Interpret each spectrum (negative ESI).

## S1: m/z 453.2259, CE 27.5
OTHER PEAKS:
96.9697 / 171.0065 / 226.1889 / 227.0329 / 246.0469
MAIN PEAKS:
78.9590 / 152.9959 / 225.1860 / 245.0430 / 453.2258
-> LPG 14:1, C20H39O9P, [M-H]-; lysophosphatidylglycerol by its class-specific fragments. The chain is known only by its carbons and double bonds.
Fragment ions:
453.2258 = precursor
245.0430 = C6H14O8P-
227.0329 = C6H12O7P-
225.1860 = C14H25O2-
171.0065 = C3H8O6P-
152.9959 = C3H6O5P-
96.9697 = H2O4P-
78.9590 = O3P-

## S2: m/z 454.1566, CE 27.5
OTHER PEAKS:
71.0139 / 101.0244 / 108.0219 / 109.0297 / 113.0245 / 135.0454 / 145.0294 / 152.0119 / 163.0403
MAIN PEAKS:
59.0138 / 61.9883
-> The ion is best explained as C17H28NO13-.
Fragment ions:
135.0454 = C8H7O2-
71.0139 = C3H3O2-
59.0138 = C2H3O2-

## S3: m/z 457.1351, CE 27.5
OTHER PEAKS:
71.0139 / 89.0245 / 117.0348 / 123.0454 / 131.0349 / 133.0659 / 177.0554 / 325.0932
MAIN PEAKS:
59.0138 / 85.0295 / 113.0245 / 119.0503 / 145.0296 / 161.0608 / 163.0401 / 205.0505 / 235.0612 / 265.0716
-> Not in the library, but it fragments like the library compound (O=C(C=Cc1ccc(O)cc1)OCC1OC(O)C(OC2OC(CO)C(O)C(O)C2O)C(O)C1O) offset by -30.0106 = -CH2O. That gives C20H26O12 ([M-H]-). The scaffold is a hypothesis.
Fragment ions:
325.0932 = C15H17O8-
265.0716 = C13H13O6-
235.0612 = C12H11O5-
205.0505 = C11H9O4-
177.0554 = C10H9O3-
163.0401 = C9H7O3-
161.0608 = C10H9O2-
145.0296 = C9H5O2-
133.0659 = C9H9O-
131.0349 = C5H7O4-
119.0503 = C8H7O-
117.0348 = C8H5O-
113.0245 = C5H5O3-
89.0245 = C3H5O3-
85.0295 = C4H5O2-
71.0139 = C3H3O2-
59.0138 = C2H3O2-

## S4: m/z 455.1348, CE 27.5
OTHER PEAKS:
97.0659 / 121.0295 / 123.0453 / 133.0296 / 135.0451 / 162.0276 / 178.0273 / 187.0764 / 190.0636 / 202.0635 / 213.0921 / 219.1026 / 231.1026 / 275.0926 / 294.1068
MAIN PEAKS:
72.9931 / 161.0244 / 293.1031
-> Ion formula C24H23O9-; adduct and structure open.
Fragment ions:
293.1031 = C15H17O6-
275.0926 = C15H15O5-
231.1026 = C14H15O3-
219.1026 = C13H15O3-
213.0921 = C14H13O2-
187.0764 = C12H11O2-
161.0244 = C9H5O3-
135.0451 = C8H7O2-
133.0296 = C8H5O2-
123.0453 = C7H7O2-
121.0295 = C7H5O2-
97.0659 = C6H9O-
72.9931 = C2HO3-

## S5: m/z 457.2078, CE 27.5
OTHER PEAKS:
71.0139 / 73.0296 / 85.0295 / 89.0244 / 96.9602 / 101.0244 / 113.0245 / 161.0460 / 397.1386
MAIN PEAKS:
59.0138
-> Ion formula C22H33O10-; adduct and structure open.
Fragment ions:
101.0244 = C4H5O3-
73.0296 = C3H5O2-
71.0139 = C3H3O2-
59.0138 = C2H3O2-
Ranked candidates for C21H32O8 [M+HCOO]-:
CC(=O)OCC1OC(OC(C)C=CC2C(C)=CC(=O)CC2(C)C)C(O)C(O)C1O 0.43
CC(=O)OC1C(OC(C)C=CC2C(C)=CC(=O)CC2(C)C)OC(CO)C(O)C1O (in silico) 0.03
something else 0.54

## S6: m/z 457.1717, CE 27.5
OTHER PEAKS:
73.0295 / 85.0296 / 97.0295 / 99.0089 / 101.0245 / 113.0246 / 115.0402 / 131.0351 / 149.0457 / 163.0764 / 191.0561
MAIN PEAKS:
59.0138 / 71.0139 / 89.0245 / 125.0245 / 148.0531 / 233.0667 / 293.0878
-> Likely formula C21H30O11 ([M-H]-, ion C21H29O11-). Likely class: Organooxygen compounds.
Fragment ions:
293.0878 = C11H17O9-
233.0667 = C9H13O7-
191.0561 = C7H11O6-
163.0764 = C10H11O2-
149.0457 = C5H9O5-
148.0531 = C9H8O2-•
131.0351 = C5H7O4-
125.0245 = C6H5O3-
115.0402 = C5H7O3-
113.0246 = C5H5O3-
101.0245 = C4H5O3-
99.0089 = C4H3O3-
97.0295 = C5H5O2-
89.0245 = C3H5O3-
85.0296 = C4H5O2-
73.0295 = C3H5O2-
71.0139 = C3H3O2-
59.0138 = C2H3O2-
Ranked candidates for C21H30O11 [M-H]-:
2-Methoxy-4-allylphenyl 6-O-apio-furanosyl-glucopyranoside, C=CCc1ccc(OC2OC(COC3OCC(O)(CO)C3O)C(O)C(O)C2O)c(OC)c1 0.46
Gein, C=CCc1ccc(OC2OC(COC3OCC(O)C(O)C3O)C(O)C(O)C2O)c(OC)c1 0.05
something else 0.49

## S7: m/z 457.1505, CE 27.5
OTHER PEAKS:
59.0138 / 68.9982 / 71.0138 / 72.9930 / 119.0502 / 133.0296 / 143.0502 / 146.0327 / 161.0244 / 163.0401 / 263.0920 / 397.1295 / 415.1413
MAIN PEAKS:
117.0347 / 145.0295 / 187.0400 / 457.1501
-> Likely formula C24H26O9 ([M-H]-, ion C24H25O9-).
Fragment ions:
457.1501 = precursor
397.1295 = C22H21O7-
187.0400 = C11H7O3-
163.0401 = C9H7O3-
161.0244 = C9H5O3-
145.0295 = C9H5O2-
143.0502 = C10H7O-
119.0502 = C8H7O-
117.0347 = C8H5O-
72.9930 = C2HO3-
59.0138 = C2H3O2-

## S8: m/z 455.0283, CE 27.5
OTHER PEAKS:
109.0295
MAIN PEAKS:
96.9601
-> Likely formula C18H16O12S ([M-H]-, ion C18H15O12S-).
Fragment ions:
96.9601 = HO4S-

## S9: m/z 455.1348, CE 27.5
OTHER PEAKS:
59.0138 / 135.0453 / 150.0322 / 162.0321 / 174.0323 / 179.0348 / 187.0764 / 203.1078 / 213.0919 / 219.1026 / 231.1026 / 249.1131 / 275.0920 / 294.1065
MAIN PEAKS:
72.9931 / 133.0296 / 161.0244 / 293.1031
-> Ion formula C24H23O9-; adduct and structure open.
Fragment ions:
293.1031 = C15H17O6-
231.1026 = C14H15O3-
219.1026 = C13H15O3-
213.0919 = C14H13O2-
203.1078 = C13H15O2-
187.0764 = C12H11O2-
179.0348 = C9H7O4-
162.0321 = C9H6O3-•
161.0244 = C9H5O3-
135.0453 = C8H7O2-
133.0296 = C8H5O2-
72.9931 = C2HO3-
59.0138 = C2H3O2-

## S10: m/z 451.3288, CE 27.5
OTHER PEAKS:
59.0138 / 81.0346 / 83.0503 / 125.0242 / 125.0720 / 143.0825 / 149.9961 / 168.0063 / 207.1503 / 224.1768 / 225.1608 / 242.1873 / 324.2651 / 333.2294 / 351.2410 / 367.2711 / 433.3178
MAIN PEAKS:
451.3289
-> Ion formula C24H43N4O4-; adduct and structure open. Likely class: Lactams.
Fragment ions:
451.3289 = precursor
351.2410 = C18H31N4O3-
333.2294 = C18H29N4O2-
242.1873 = C12H24N3O2-
225.1608 = C12H21N2O2-
224.1768 = C12H22N3O-
207.1503 = C12H19N2O-
143.0825 = C6H11N2O2-
125.0720 = C6H9N2O-
125.0242 = C6H5O3-
83.0503 = C5H7O-
81.0346 = C5H5O-
59.0138 = C2H3O2-

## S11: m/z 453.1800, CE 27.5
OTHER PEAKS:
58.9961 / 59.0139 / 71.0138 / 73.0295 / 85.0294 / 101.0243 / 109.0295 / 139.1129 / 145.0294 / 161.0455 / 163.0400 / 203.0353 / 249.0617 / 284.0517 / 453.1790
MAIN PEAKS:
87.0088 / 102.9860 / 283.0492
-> C19H33O10S- fits the precursor and fragments; [M-H]- of C19H34O10S. Structure not assigned.
Fragment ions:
453.1790 = precursor
283.0492 = C9H15O8S-
249.0617 = C9H13O8-
203.0353 = C11H7O4-
163.0400 = C9H7O3-
161.0455 = C6H9O5-
145.0294 = C9H5O2-
139.1129 = C9H15O-
109.0295 = C6H5O2-
102.9860 = C3H3O2S-
101.0243 = C4H5O3-
87.0088 = C3H3O3-
85.0294 = C4H5O2-
73.0295 = C3H5O2-
71.0138 = C3H3O2-
59.0139 = C2H3O2-
58.9961 = C2H3S-

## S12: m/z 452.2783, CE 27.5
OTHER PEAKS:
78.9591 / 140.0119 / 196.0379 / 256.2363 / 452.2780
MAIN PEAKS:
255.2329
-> Level 3: LPE 16:0 | C21H44NO7P | [M-H]-.
Fragment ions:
452.2780 = precursor
255.2329 = C16H31O2-
196.0379 = C5H11NO5P-
140.0119 = C2H7NO4P-
78.9591 = O3P-

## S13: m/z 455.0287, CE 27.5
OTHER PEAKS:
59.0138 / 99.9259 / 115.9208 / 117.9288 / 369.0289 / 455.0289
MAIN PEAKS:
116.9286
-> Not annotated.

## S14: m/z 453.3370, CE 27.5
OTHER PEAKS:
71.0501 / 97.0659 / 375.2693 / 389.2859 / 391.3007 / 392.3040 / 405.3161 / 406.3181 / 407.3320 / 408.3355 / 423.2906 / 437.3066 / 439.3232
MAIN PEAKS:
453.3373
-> Ion formula C30H45O3-; adduct and structure open. Likely class: Prenol lipids.
Fragment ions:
453.3373 = precursor
439.3232 = C29H43O3-
437.3066 = C29H41O3-
423.2906 = C28H39O3-
407.3320 = C29H43O-
405.3161 = C29H41O-
391.3007 = C28H39O-
389.2859 = C28H37O-
375.2693 = C27H35O-
97.0659 = C6H9O-
71.0501 = C4H7O-

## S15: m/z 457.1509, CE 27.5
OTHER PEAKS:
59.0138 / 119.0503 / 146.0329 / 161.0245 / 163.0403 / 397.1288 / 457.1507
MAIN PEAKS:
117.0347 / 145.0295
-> Likely formula C24H26O9 ([M-H]-, ion C24H25O9-).
Fragment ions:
457.1507 = precursor
163.0403 = C9H7O3-
161.0245 = C9H5O3-
145.0295 = C9H5O2-
119.0503 = C8H7O-
117.0347 = C8H5O-
59.0138 = C2H3O2-

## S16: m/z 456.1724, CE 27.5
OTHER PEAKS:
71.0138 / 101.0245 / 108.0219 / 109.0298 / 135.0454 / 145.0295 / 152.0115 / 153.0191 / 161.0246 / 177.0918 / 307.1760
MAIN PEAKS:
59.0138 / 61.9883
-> Level 4: C17H30NO13-.
Fragment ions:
307.1760 = C14H27O7-
177.0918 = C11H13O2-
161.0246 = C9H5O3-
145.0295 = C9H5O2-
135.0454 = C8H7O2-
109.0298 = C6H5O2-
101.0245 = C4H5O3-
71.0138 = C3H3O2-
59.0138 = C2H3O2-

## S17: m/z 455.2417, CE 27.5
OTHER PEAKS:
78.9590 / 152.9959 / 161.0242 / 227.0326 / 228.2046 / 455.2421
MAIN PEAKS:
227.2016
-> [M-H]- of LPG 14:0, C20H41O9P (rule-based lipid annotation).
Fragment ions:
455.2421 = precursor
227.2016 = C14H27O2-
152.9959 = C3H6O5P-
78.9590 = O3P-

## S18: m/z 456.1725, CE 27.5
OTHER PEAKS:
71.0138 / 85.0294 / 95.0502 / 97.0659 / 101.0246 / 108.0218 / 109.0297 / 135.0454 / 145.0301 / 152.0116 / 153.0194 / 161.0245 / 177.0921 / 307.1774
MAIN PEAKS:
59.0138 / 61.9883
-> Formula only (level 4): ion C17H30NO13-; adduct uncertain.
Fragment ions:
177.0921 = C11H13O2-
161.0245 = C9H5O3-
71.0138 = C3H3O2-
59.0138 = C2H3O2-

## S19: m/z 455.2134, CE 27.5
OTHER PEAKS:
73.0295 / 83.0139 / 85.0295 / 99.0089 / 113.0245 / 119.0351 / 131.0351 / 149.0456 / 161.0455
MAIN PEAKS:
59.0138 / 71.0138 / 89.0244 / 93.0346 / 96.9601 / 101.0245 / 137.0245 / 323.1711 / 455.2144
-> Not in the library, but it fragments like 1-Octen-3-yl primeveroside (C=CC(CCCCC)OC1OC(COC2OCC(O)C(O)C2O)C(O)C(O)C1O) offset by +34.0055 = +H2O2. Ion C19H35O12-, neutral C19H36O12. Treat the relationship as a lead only.
Fragment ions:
455.2144 = precursor
323.1711 = C14H27O8-
161.0455 = C6H9O5-
149.0456 = C5H9O5-
131.0351 = C5H7O4-
119.0351 = C4H7O4-
113.0245 = C5H5O3-
101.0245 = C4H5O3-
99.0089 = C4H3O3-
89.0244 = C3H5O3-
85.0295 = C4H5O2-
83.0139 = C4H3O2-
73.0295 = C3H5O2-
71.0138 = C3H3O2-
59.0138 = C2H3O2-

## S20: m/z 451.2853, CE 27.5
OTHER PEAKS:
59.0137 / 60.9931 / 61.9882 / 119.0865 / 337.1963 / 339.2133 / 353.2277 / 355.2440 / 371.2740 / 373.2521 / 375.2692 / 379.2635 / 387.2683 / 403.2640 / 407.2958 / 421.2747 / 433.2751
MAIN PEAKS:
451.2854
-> Ion formula probably C29H39O4-.
Fragment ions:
451.2854 = precursor
433.2751 = C29H37O3-
421.2747 = C28H37O3-
407.2958 = C28H39O2-
403.2640 = C28H35O2-
375.2692 = C27H35O-
355.2440 = C27H31-
353.2277 = C27H29-
339.2133 = C26H27-
337.1963 = C26H25-
119.0865 = C9H11-
60.9931 = CHO3-
59.0137 = C2H3O2-

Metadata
Source given for the study: Perilla frutescens
Mass spectrometer: Q Exactive
Title: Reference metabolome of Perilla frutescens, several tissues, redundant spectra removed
